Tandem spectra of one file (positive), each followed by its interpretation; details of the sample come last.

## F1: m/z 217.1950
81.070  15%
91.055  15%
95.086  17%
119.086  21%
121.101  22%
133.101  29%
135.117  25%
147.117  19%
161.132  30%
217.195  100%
Composition C16H25+; not identified further. Observed at 4.8 min.
Peak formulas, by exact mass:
  81.070 C6H9+ (C10H16 lost)
  91.055 C7H7+ (C9H18 lost)
  95.086 C7H11+ (C9H14 lost)
  119.086 C9H11+ (C7H14 lost)
  133.101 C10H13+ (C6H12 lost)
  135.117 C10H15+ (C6H10 lost)
  147.117 C11H15+ (C5H10 lost)
  161.132 C12H17+ (C4H8 lost)
  217.195 C16H25+ (precursor)

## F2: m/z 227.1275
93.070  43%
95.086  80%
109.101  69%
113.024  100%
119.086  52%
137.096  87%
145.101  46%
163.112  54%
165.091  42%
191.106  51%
C12H19O4+; most likely C12H18O4 as [M+H]+. No structure assigned. Observed at 4.8 min.
Peak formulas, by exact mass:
  93.070 C7H9+ (C5H10O4 lost)
  95.086 C7H11+ (C5H8O4 lost)
  109.101 C8H13+ (C4H6O4 lost)
  113.024 C5H5O3+ (C7H14O lost)
  119.086 C9H11+ (C3H8O4 lost)
  137.096 C9H13O+ (C3H6O3 lost)
  145.101 C11H13+ (CH6O4 lost)
  163.112 C11H15O+ (CH2O2 + H2O lost)
  165.091 C10H13O2+ (C2H6O2 lost)
  191.106 C12H15O2+ (2 H2O lost)

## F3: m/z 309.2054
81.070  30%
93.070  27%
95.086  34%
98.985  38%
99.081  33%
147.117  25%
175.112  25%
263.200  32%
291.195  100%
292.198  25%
Composition C18H29O4+; not identified further. Observed at 4.8 min.
Peak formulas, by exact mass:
  81.070 C6H9+
  93.070 C7H9+
  95.086 C7H11+
  99.081 C6H11O+
  147.117 C11H15+ (C7H14O4 lost)
  175.112 C12H15O+ (C6H14O3 lost)
  263.200 C17H27O2+ (CH2O2 lost)
  291.195 C18H27O3+ (H2O lost)

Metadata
Organism: Homo sapiens
MS platform: Q Exactive
Preparation in this study: Dry skin swabs extracted and analysed by LC-MS on a Q Exactive; injection and extraction blanks included.
Clinical group: post rupture
Material: skin swab, left hip (dry swab)
Time: 18 days since placement
Dataset: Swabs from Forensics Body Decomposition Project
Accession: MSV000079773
